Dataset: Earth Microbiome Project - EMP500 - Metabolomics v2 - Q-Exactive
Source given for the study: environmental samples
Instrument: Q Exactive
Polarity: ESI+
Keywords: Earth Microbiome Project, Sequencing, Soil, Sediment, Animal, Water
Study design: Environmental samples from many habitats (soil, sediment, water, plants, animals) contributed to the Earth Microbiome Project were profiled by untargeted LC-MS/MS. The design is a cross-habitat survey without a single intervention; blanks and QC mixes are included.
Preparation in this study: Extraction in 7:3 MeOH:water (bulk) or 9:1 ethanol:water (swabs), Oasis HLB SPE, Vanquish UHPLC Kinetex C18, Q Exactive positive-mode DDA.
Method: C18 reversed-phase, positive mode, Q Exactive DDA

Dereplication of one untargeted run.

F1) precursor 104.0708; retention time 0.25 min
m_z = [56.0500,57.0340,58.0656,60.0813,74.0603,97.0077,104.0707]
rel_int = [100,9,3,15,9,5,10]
Composition C4H10NO2+; not identified further. Confidence 1.00.
Peak assignments: 104.0707: C4H10NO2+ precursor; 74.0603: C3H8NO+ loss of CH2O; 60.0813: C3H10N+ loss of CO2; 57.0340: C3H5O+ loss of CH5NO; 56.0500: C3H6N+ loss of CH4O2

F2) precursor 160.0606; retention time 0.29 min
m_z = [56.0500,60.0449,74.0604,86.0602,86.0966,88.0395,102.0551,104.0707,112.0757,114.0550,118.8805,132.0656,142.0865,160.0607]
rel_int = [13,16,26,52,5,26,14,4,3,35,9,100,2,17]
Composition C6H10NO4+; not identified further. Confidence 1.00.
Peak assignments: 160.0607: C6H10NO4+ precursor; 132.0656: C5H10NO3+ loss of CO; 114.0550: C5H8NO2+ loss of CH2O2; 102.0551: C4H8NO2+ loss of C2H2O2; 88.0395: C3H6NO2+ loss of C3H4O2; 86.0602: C4H8NO+ loss of C2H2O3; 74.0604: C3H8NO+ loss of C3H2O3; 60.0449: C2H6NO+ loss of C4H4O3; 56.0500: C3H6N+ loss of C3H4O4

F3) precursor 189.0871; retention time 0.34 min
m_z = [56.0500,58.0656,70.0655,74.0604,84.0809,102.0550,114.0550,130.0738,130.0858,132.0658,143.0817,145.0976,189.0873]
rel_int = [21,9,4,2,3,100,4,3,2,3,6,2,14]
Composition C7H13N2O4+; not identified further. May be an in-source fragment. Confidence 1.00.
Peak assignments: 189.0873: C7H13N2O4+ precursor; 143.0817: C6H11N2O2+ loss of CH2O2; 102.0550: C4H8NO2+ loss of C3H5NO2; 70.0655: C4H8N+ loss of C3H5NO4; 58.0656: C3H8N+ loss of C4H5NO4; 56.0500: C3H6N+ loss of C4H7NO4

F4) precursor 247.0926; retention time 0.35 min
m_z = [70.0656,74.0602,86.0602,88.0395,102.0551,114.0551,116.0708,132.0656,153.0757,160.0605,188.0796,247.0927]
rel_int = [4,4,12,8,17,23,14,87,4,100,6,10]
Composition C9H15N2O6+; not identified further. Likely class: Carboxylic acids and derivatives. Confidence 1.00.
Peak assignments: 247.0927: C9H15N2O6+ precursor; 160.0605: C6H10NO4+ loss of C3H5NO2; 132.0656: C5H10NO3+ loss of C4H5NO3; 116.0708: C5H10NO2+ loss of C4H5NO4; 114.0551: C5H8NO2+ loss of C4H7NO4; 102.0551: C4H8NO2+ loss of C5H7NO4; 88.0395: C3H6NO2+ loss of C6H9NO4; 86.0602: C4H8NO+ loss of C5H7NO5; 74.0602: C3H8NO+ loss of C6H7NO5
Structure candidates, most likely first: O=C(O)CN(CO)CCN(CC(=O)O)CC(=O)O as [M+H-H2O]+ 0.17; C=[N+](CCN(CC(=O)O)CC(=O)O)CC(=O)O as [M]+ 0.06; none of these 0.77

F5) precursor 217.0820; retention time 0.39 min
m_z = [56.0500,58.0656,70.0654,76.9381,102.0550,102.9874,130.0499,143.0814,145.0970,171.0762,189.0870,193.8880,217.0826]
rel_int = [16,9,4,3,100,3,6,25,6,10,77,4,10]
Likely formula C8H12N2O5 ([M+H]+, ion C8H13N2O5+). Likely class: Carboxylic acids and derivatives. Confidence 0.80.
Peak assignments: 217.0826: C8H13N2O5+ precursor; 189.0870: C7H13N2O4+ loss of CO; 171.0762: C7H11N2O3+ loss of CH2O2; 145.0970: C6H13N2O2+ loss of C2O3; 143.0814: C6H11N2O2+ loss of C2H2O3; 130.0499: C5H8NO3+ loss of C3H5NO2; 102.0550: C4H8NO2+ loss of C4H5NO3; 70.0654: C4H8N+ loss of C4H5NO5; 58.0656: C3H8N+ loss of C5H5NO5; 56.0500: C3H6N+ loss of C5H7NO5
Structure candidates, most likely first: 2-[4-(carboxymethyl)-3-oxopiperazin-1-yl]acetic acid, O=C(O)CN1CCN(CC(=O)O)C(=O)C1 as [M+H]+ 0.29; Ethylenediaminetriacetic acid, O=C(O)CNCCN(CC(=O)O)CC(=O)O as [M+H-H2O]+ 0.18; none of these 0.53

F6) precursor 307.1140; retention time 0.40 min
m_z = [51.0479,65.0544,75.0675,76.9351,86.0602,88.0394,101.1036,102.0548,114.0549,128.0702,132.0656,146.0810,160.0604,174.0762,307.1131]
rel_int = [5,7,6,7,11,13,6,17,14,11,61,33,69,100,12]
Likely formula C11H18N2O8 ([M+H]+, ion C11H19N2O8+). Likely class: Carboxylic acids and derivatives. Confidence 1.00.
Peak assignments: 307.1131: C11H19N2O8+ precursor; 174.0762: C7H12NO4+ loss of C4H7NO4; 160.0604: C6H10NO4+ loss of C5H9NO4; 146.0810: C6H12NO3+ loss of C5H7NO5; 132.0656: C5H10NO3+ loss of C6H9NO5; 128.0702: C6H10NO2+ loss of C5H9NO6; 114.0549: C5H8NO2+ loss of C6H11NO6; 102.0548: C4H8NO2+; 88.0394: C3H6NO2+; 86.0602: C4H8NO+
Structure candidates for C11H18N2O8 [M+H]+, most likely first: CC(C(=O)O)N(CCN(CC(=O)O)CC(=O)O)CC(=O)O 0.14; COC(=O)CN(CCN(CC(=O)O)CC(=O)O)CC(=O)O (in silico) 0.04; CC(CN(CC(=O)O)CC(=O)O)N(CC(=O)O)CC(=O)O 0.03; none of these 0.79

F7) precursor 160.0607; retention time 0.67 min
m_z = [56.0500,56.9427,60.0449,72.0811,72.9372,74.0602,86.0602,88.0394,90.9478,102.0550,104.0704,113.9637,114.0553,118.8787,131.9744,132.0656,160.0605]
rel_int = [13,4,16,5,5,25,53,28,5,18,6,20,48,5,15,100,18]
Composition C6H10NO4+; not identified further. Confidence 1.00.
Peak assignments: 160.0605: C6H10NO4+ precursor; 132.0656: C5H10NO3+ loss of CO; 114.0553: C5H8NO2+ loss of CH2O2; 104.0704: C4H10NO2+ loss of C2O2; 102.0550: C4H8NO2+ loss of C2H2O2; 88.0394: C3H6NO2+ loss of C3H4O2; 86.0602: C4H8NO+ loss of C2H2O3; 74.0602: C3H8NO+ loss of C3H2O3; 72.0811: C4H10N+ loss of C2O4; 60.0449: C2H6NO+ loss of C4H4O3; 56.0500: C3H6N+ loss of C3H4O4

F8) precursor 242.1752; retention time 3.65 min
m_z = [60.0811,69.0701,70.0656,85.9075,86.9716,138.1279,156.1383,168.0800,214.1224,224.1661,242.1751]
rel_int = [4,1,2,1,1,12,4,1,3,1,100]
Composition C13H24NO3+; not identified further. Confidence 0.97.
Peak assignments: 242.1751: C13H24NO3+ precursor; 156.1383: C9H18NO+ loss of C4H6O2; 138.1279: C9H16N+ loss of C4H8O3; 70.0656: C4H8N+ loss of C9H16O3; 69.0701: C5H9+ loss of C8H15NO3; 60.0811: C3H10N+ loss of C10H14O3

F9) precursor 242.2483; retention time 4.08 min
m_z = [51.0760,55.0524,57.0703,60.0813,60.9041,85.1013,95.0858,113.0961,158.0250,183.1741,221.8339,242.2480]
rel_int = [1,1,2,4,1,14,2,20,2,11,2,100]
Composition C15H32NO+; not identified further. Confidence 0.99.
Peak assignments: 242.2480: C15H32NO+ precursor; 183.1741: C12H23O+ loss of C3H9N; 113.0961: C7H13O+ loss of C8H19N; 95.0858: C7H11+ loss of C8H21NO; 85.1013: C6H13+ loss of C9H19NO; 60.0813: C3H10N+ loss of C12H22O; 57.0703: C4H9+ loss of C11H23NO
Structure candidates for C15H32NO [M]+, most likely first: CCCCCCC(=O)CCCCC[N+](C)(C)C (in silico) 0.11; none of these 0.89

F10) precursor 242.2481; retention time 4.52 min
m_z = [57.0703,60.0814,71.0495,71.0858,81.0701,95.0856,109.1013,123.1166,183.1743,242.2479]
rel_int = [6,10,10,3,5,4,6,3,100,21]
Likely formula C15H32NO ([M]+, ion C15H32NO+). Confidence 0.89.
Peak assignments: 242.2479: C15H32NO+ precursor; 183.1743: C12H23O+ loss of C3H9N; 109.1013: C8H13+ loss of C7H19NO; 95.0856: C7H11+ loss of C8H21NO; 81.0701: C6H9+ loss of C9H23NO; 71.0495: C4H7O+ loss of C11H25N; 60.0814: C3H10N+ loss of C12H22O; 57.0703: C4H9+ loss of C11H23NO
Structure candidates for C15H32NO [M]+, most likely first: CCCCCCCC(=O)CCCC[N+](C)(C)C (in silico) 0.20; none of these 0.80

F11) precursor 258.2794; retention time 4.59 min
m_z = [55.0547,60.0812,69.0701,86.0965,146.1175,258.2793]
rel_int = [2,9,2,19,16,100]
Composition C16H36NO+; not identified further. Confidence 0.97.
Peak assignments: 258.2793: C16H36NO+ precursor; 86.0965: C5H12N+ loss of C11H24O; 69.0701: C5H9+ loss of C11H27NO; 60.0812: C3H10N+ loss of C13H26O; 55.0547: C4H7+

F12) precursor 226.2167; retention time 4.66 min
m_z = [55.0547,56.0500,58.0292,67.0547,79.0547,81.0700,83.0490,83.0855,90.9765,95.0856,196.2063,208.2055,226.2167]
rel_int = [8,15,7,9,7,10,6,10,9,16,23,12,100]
Composition C14H28NO+; not identified further. Confidence 1.00.
Peak assignments: 226.2167: C14H28NO+ precursor; 208.2055: C14H26N+ loss of H2O; 196.2063: C13H26N+ loss of CH2O; 95.0856: C7H11+ loss of C7H17NO; 83.0855: C6H11+ loss of C8H17NO; 83.0490: C5H7O+ loss of C9H21N; 81.0700: C6H9+ loss of C8H19NO; 79.0547: C6H7+ loss of C8H21NO; 67.0547: C5H7+ loss of C9H21NO; 58.0292: C2H4NO+ loss of C12H24; 56.0500: C3H6N+ loss of C11H22O; 55.0547: C4H7+ loss of C10H21NO

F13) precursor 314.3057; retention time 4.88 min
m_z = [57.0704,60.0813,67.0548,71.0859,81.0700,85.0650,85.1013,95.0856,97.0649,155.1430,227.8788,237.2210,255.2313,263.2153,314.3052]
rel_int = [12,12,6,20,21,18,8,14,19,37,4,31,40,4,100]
Best ion formula, uncertain: C19H40NO2+. Confidence 0.51.
Peak assignments: 314.3052: C19H40NO2+ precursor; 255.2313: C16H31O2+ loss of C3H9N; 237.2210: C16H29O+ loss of C3H11NO; 155.1430: C10H19O+ loss of C9H21NO; 97.0649: C6H9O+; 95.0856: C7H11+; 85.1013: C6H13+; 85.0650: C5H9O+; 81.0700: C6H9+; 71.0859: C5H11+; 67.0548: C5H7+; 60.0813: C3H10N+; 57.0704: C4H9+

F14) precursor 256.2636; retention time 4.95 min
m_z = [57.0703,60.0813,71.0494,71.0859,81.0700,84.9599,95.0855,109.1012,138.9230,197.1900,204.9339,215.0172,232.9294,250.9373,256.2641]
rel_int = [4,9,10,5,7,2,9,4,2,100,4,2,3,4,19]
Likely formula C16H34NO ([M]+, ion C16H34NO+). Confidence 0.92.
Peak assignments: 256.2641: C16H34NO+ precursor; 197.1900: C13H25O+ loss of C3H9N; 109.1012: C8H13+ loss of C8H21NO; 95.0855: C7H11+ loss of C9H23NO; 81.0700: C6H9+ loss of C10H25NO; 71.0859: C5H11+ loss of C11H23NO; 71.0494: C4H7O+ loss of C12H27N; 60.0813: C3H10N+ loss of C13H24O; 57.0703: C4H9+ loss of C12H25NO
Structure candidates for C16H34NO [M]+, most likely first: CCCCCCCCCC(=O)CCC[N+](C)(C)C (in silico) 0.19; none of these 0.81

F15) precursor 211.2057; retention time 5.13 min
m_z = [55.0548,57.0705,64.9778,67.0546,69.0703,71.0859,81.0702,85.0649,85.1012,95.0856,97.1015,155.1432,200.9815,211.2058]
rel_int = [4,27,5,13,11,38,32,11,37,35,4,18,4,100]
Composition C14H27O+; not identified further. Confidence 1.00.
Peak assignments: 211.2058: C14H27O+ precursor; 155.1432: C10H19O+ loss of C4H8; 97.1015: C7H13+ loss of C7H14O; 95.0856: C7H11+ loss of C7H16O; 85.1012: C6H13+ loss of C8H14O; 85.0649: C5H9O+ loss of C9H18; 81.0702: C6H9+ loss of C8H18O; 71.0859: C5H11+ loss of C9H16O; 69.0703: C5H9+ loss of C9H18O; 67.0546: C5H7+ loss of C9H20O; 57.0705: C4H9+ loss of C10H18O; 55.0548: C4H7+ loss of C10H20O

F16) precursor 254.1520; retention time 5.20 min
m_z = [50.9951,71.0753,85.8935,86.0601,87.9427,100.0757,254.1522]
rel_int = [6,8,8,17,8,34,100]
Likely formula C15H21NO ([M+Na]+, ion C15H21NNaO+). Another ion of the same compound would help confirm this. Confidence 0.90.
Peak assignments: 254.1522: C15H21NNaO+ precursor; 100.0757: C5H10NO+ loss of C10H11Na; 86.0601: C4H8NO+ loss of C11H13Na

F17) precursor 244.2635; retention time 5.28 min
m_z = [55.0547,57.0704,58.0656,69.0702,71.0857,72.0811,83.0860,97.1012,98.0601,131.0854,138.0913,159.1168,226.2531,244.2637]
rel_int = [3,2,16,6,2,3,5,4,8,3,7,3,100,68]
Likely formula C15H33NO ([M+H]+, ion C15H34NO+). Confidence 0.94.
Peak assignments: 244.2637: C15H34NO+ precursor; 226.2531: C15H32N+ loss of H2O; 83.0860: C6H11+ loss of C9H23NO; 69.0702: C5H9+ loss of C10H25NO; 58.0656: C3H8N+ loss of C12H26O

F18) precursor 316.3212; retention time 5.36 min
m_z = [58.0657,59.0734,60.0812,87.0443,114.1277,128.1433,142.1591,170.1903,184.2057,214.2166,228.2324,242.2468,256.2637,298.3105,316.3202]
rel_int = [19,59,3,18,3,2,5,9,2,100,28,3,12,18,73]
Composition C19H42NO2+; not identified further. Confidence 0.98.
Peak assignments: 316.3202: C19H42NO2+ precursor; 298.3105: C19H40NO+ loss of H2O; 256.2637: C16H34NO+ loss of C3H8O; 228.2324: C14H30NO+ loss of C5H12O; 214.2166: C13H28NO+ loss of C6H14O; 170.1903: C11H24N+ loss of C8H18O2; 142.1591: C9H20N+ loss of C10H22O2; 87.0443: C4H7O2+; 58.0657: C3H8N+

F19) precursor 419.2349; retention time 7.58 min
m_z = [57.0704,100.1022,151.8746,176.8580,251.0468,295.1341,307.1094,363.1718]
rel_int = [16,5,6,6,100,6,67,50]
Composition C24H36O4P+; not identified further. Likely class: Organic phosphoric acids and derivatives. May be an in-source fragment. Confidence 0.99.
Peak assignments: 363.1718: C20H28O4P+ loss of C4H8; 307.1094: C16H20O4P+ loss of C8H16; 251.0468: C12H12O4P+ loss of C12H24; 57.0704: C4H9+

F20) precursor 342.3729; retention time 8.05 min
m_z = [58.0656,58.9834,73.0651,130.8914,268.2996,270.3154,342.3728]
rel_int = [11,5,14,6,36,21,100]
Level 4: C22H48NO+.
Peak assignments: 342.3728: C22H48NO+ precursor; 270.3154: C18H40N+ loss of C4H8O; 268.2996: C18H38N+ loss of C4H10O; 73.0651: C4H9O+; 58.0656: C3H8N+

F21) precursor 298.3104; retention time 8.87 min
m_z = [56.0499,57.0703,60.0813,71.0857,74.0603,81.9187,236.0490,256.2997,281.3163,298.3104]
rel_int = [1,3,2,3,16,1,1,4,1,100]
Likely formula C19H39NO ([M+H]+, ion C19H40NO+). Confidence 0.95.
Peak assignments: 298.3104: C19H40NO+ precursor; 256.2997: C17H38N+ loss of C2H2O; 74.0603: C3H8NO+; 71.0857: C5H11+; 60.0813: C3H10N+; 57.0703: C4H9+; 56.0499: C3H6N+
Structure candidates for C19H39NO [M+H]+, most likely first: N-hexadecyl-N-methylacetamide, CCCCCCCCCCCCCCCCN(C)C(C)=O 0.18; none of these 0.82
